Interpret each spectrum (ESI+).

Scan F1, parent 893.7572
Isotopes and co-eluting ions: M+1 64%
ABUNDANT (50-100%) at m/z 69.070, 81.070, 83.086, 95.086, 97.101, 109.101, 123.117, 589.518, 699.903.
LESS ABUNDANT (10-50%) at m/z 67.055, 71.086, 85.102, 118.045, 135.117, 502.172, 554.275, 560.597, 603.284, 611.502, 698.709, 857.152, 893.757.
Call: Best ion formula, uncertain: C56H102NaO6+. Observed at 20.5 min. CE 30.
Peaks: 893.757: C56H102NaO6+ (precursor) | 135.117: C10H15+ | 123.117: C9H15+ | 109.101: C8H13+ | 97.101: C7H13+ | 95.086: C7H11+ | 85.102: C6H13+ | 83.086: C6H11+ | 81.070: C6H9+ | 71.086: C5H11+ | 69.070: C5H9+ | 67.055: C5H7+

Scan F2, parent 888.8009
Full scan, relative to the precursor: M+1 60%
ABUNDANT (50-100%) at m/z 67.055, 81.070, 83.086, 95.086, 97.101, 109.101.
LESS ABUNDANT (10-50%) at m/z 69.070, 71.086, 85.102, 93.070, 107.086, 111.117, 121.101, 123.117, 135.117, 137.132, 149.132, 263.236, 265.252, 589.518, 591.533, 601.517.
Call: Lipid: TG 53:3 (C56H102O6, [M+NH4]+). Observed at 20.6 min. CE 30.
Peaks: 589.518: C38H69O4+ | 263.236: C18H31O+ | 149.132: C11H17+ | 137.132: C10H17+ | 135.117: C10H15+ | 123.117: C9H15+ | 121.101: C9H13+ | 111.117: C8H15+ | 109.101: C8H13+ | 107.086: C8H11+ | 97.101: C7H13+ | 95.086: C7H11+ | 93.070: C7H9+ | 85.102: C6H13+ | 83.086: C6H11+ | 81.070: C6H9+ | 71.086: C5H11+ | 69.070: C5H9+ | 67.055: C5H7+

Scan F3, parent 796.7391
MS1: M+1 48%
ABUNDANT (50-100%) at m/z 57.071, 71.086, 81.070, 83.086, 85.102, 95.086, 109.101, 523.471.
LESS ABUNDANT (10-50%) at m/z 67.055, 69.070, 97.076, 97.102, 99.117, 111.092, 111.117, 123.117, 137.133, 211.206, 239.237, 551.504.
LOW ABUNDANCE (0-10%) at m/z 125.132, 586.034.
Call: triacylglycerol; TG 46:0; C49H94O6; [M+NH4]+. Observed at 20.3 min. CE 30.
Peaks: 551.504: C35H67O4+ | 523.471: C33H63O4+ | 239.237: C16H31O+ | 211.206: C14H27O+ | 137.133: C10H17+ | 125.132: C9H17+ | 123.117: C9H15+ | 111.117: C8H15+ | 109.101: C8H13+ | 99.117: C7H15+ | 97.102: C7H13+ | 95.086: C7H11+ | 85.102: C6H13+ | 83.086: C6H11+ | 81.070: C6H9+ | 71.086: C5H11+ | 69.070: C5H9+ | 67.055: C5H7+ | 57.071: C4H9+

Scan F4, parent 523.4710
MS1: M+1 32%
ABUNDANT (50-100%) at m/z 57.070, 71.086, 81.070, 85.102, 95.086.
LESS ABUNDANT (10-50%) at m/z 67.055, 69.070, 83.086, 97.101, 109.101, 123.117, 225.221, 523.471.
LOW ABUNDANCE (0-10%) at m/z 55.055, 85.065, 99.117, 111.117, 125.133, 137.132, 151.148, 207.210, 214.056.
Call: Likely formula C33H64O5 ([M+H-H2O]+, ion C33H63O4+). Observed at 20.3 min. CE 30.
Peaks: 523.471: C33H63O4+ (precursor) | 225.221: C15H29O+ | 151.148: C11H19+ | 137.132: C10H17+ | 125.133: C9H17+ | 123.117: C9H15+ | 111.117: C8H15+ | 109.101: C8H13+ | 99.117: C7H15+ | 97.101: C7H13+ | 95.086: C7H11+ | 85.102: C6H13+ | 83.086: C6H11+ | 81.070: C6H9+ | 71.086: C5H11+ | 69.070: C5H9+ | 67.055: C5H7+ | 57.070: C4H9+ | 55.055: C4H7+

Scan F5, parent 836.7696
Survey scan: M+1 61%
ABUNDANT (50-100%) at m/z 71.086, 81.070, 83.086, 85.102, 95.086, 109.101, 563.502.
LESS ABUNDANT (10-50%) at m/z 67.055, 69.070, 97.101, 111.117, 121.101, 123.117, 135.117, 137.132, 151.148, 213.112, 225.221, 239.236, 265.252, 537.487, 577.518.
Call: [M+NH4]+ of TG 49:1, C52H98O6 (rule-based lipid annotation). Observed at 20.6 min. CE 30.
Peaks: 563.502: C36H67O4+ | 537.487: C34H65O4+ | 265.252: C18H33O+ | 239.236: C16H31O+ | 225.221: C15H29O+ | 213.112: C11H17O4+ | 151.148: C11H19+ | 137.132: C10H17+ | 135.117: C10H15+ | 123.117: C9H15+ | 121.101: C9H13+ | 111.117: C8H15+ | 109.101: C8H13+ | 97.101: C7H13+ | 95.086: C7H11+ | 85.102: C6H13+ | 83.086: C6H11+ | 81.070: C6H9+ | 71.086: C5H11+ | 69.070: C5H9+ | 67.055: C5H7+

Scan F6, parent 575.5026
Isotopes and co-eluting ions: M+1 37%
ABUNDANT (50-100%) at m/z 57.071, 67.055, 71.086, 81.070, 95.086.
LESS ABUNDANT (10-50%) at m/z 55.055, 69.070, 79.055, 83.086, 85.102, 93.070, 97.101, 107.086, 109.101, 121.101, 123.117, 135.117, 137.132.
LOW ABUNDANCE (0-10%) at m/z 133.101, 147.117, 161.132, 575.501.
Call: The ion is C37H67O4+. Likely class: Glycerolipids. Observed at 20.4 min. CE 30.
Peaks: 575.501: C37H67O4+ (precursor) | 161.132: C12H17+ | 147.117: C11H15+ | 137.132: C10H17+ | 135.117: C10H15+ | 133.101: C10H13+ | 123.117: C9H15+ | 121.101: C9H13+ | 109.101: C8H13+ | 107.086: C8H11+ | 97.101: C7H13+ | 95.086: C7H11+ | 93.070: C7H9+ | 85.102: C6H13+ | 83.086: C6H11+ | 81.070: C6H9+ | 79.055: C6H7+ | 71.086: C5H11+ | 69.070: C5H9+ | 67.055: C5H7+ | 57.071: C4H9+ | 55.055: C4H7+

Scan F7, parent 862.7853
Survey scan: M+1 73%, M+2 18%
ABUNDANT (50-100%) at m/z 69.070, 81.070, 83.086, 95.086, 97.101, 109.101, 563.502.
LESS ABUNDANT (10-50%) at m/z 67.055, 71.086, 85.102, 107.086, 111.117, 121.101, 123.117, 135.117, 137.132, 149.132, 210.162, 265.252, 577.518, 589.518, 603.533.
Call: [M+NH4]+ of TG 51:2, C54H100O6 (rule-based lipid annotation). Observed at 20.4 min. CE 30.
Peaks: 563.502: C36H67O4+ | 265.252: C18H33O+ | 149.132: C11H17+ | 137.132: C10H17+ | 135.117: C10H15+ | 123.117: C9H15+ | 121.101: C9H13+ | 111.117: C8H15+ | 109.101: C8H13+ | 107.086: C8H11+ | 97.101: C7H13+ | 95.086: C7H11+ | 85.102: C6H13+ | 83.086: C6H11+ | 81.070: C6H9+ | 71.086: C5H11+ | 69.070: C5H9+ | 67.055: C5H7+

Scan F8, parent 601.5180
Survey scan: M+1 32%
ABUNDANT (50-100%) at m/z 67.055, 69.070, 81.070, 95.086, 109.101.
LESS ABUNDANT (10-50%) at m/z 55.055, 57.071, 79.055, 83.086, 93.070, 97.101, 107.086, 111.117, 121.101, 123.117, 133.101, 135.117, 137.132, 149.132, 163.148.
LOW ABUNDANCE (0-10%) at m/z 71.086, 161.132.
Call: The ion is C39H69O4+. Observed at 20.4 min. CE 30.
Peaks: 163.148: C12H19+ | 161.132: C12H17+ | 149.132: C11H17+ | 137.132: C10H17+ | 135.117: C10H15+ | 133.101: C10H13+ | 123.117: C9H15+ | 121.101: C9H13+ | 111.117: C8H15+ | 109.101: C8H13+ | 107.086: C8H11+ | 97.101: C7H13+ | 95.086: C7H11+ | 93.070: C7H9+ | 83.086: C6H11+ | 81.070: C6H9+ | 79.055: C6H7+ | 71.086: C5H11+ | 69.070: C5H9+ | 67.055: C5H7+ | 57.071: C4H9+ | 55.055: C4H7+

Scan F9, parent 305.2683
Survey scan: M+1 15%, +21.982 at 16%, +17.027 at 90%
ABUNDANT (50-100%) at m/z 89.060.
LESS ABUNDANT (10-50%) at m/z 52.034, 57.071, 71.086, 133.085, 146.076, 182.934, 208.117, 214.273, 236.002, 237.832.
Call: Likely formula C17H36O4 ([M+H]+, ion C17H37O4+). Observed at 20.6 min. CE 30.
Possible structures for C17H36O4 [M+H]+ (probability): 0.43 2-[2-(2-undecoxyethoxy)ethoxy]ethanol, CCCCCCCCCCCOCCOCCOCCO | 0.04 2-[2-[2-(3-methyldecoxy)ethoxy]ethoxy]ethanol, CCCCCCCC(C)CCOCCOCCOCCO | 0.04 2-[2-[2-(8-methyldecoxy)ethoxy]ethoxy]ethanol, CCC(C)CCCCCCCOCCOCCOCCO | 0.03 1-[2-[2-(2-butoxyethoxy)ethoxy]ethoxy]heptane, CCCCCCCOCCOCCOCCOCCCC | 0.46 none of these
Peaks: 71.086: C5H11+ | 57.071: C4H9+

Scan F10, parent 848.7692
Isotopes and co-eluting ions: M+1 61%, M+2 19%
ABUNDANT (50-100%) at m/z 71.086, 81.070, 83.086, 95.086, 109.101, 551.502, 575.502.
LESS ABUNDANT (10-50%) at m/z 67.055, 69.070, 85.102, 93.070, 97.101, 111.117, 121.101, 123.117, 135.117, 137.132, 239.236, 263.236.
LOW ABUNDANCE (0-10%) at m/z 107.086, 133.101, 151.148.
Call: triacylglycerol; TG 50:2; C53H98O6; [M+NH4]+. Observed at 20.4 min. CE 30.
Peaks: 263.236: C18H31O+ | 239.236: C16H31O+ | 151.148: C11H19+ | 137.132: C10H17+ | 135.117: C10H15+ | 133.101: C10H13+ | 123.117: C9H15+ | 121.101: C9H13+ | 111.117: C8H15+ | 109.101: C8H13+ | 107.086: C8H11+ | 97.101: C7H13+ | 95.086: C7H11+ | 93.070: C7H9+ | 85.102: C6H13+ | 83.086: C6H11+ | 81.070: C6H9+ | 71.086: C5H11+ | 69.070: C5H9+ | 67.055: C5H7+

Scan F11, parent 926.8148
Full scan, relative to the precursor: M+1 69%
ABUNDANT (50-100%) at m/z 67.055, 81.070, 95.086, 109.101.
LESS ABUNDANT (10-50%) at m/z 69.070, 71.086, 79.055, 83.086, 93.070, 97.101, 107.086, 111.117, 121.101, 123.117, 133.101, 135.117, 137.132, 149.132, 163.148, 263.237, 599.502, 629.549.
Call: Lipid: TG 56:5 (C59H104O6, [M+NH4]+). Observed at 20.4 min. CE 30.
Peaks: 599.502: C39H67O4+ | 263.237: C18H31O+ | 163.148: C12H19+ | 149.132: C11H17+ | 137.132: C10H17+ | 135.117: C10H15+ | 133.101: C10H13+ | 123.117: C9H15+ | 121.101: C9H13+ | 111.117: C8H15+ | 109.101: C8H13+ | 107.086: C8H11+ | 97.101: C7H13+ | 95.086: C7H11+ | 93.070: C7H9+ | 83.086: C6H11+ | 81.070: C6H9+ | 79.055: C6H7+ | 71.086: C5H11+ | 69.070: C5H9+ | 67.055: C5H7+

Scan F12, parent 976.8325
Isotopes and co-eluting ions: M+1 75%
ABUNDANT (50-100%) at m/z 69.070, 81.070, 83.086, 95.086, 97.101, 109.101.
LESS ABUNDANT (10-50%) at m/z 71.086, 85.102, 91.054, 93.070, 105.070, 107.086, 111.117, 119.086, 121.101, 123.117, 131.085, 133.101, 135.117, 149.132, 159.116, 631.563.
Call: Likely formula C63H106O6 ([M+NH4]+, ion C63H110NO6+). Observed at 20.5 min. CE 30.
Peaks: 159.116: C12H15+ | 149.132: C11H17+ | 135.117: C10H15+ | 133.101: C10H13+ | 131.085: C10H11+ | 123.117: C9H15+ | 121.101: C9H13+ | 119.086: C9H11+ | 111.117: C8H15+ | 109.101: C8H13+ | 107.086: C8H11+ | 105.070: C8H9+ | 97.101: C7H13+ | 95.086: C7H11+ | 93.070: C7H9+ | 91.054: C7H7+ | 85.102: C6H13+ | 83.086: C6H11+ | 81.070: C6H9+ | 71.086: C5H11+ | 69.070: C5H9+

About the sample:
Mass spectrometer: Thermo Q Exactive HF-X Orbitrap
Run type: pooled QC
Method: reversed phase C30, polarity switching
Sample metadata: material: Blood (plasma); chromatography: Reversed phase; Thermo Accucore C30 (150 x 2.1 mm, 2.6 µm); sec fraction: QC Pool
Study: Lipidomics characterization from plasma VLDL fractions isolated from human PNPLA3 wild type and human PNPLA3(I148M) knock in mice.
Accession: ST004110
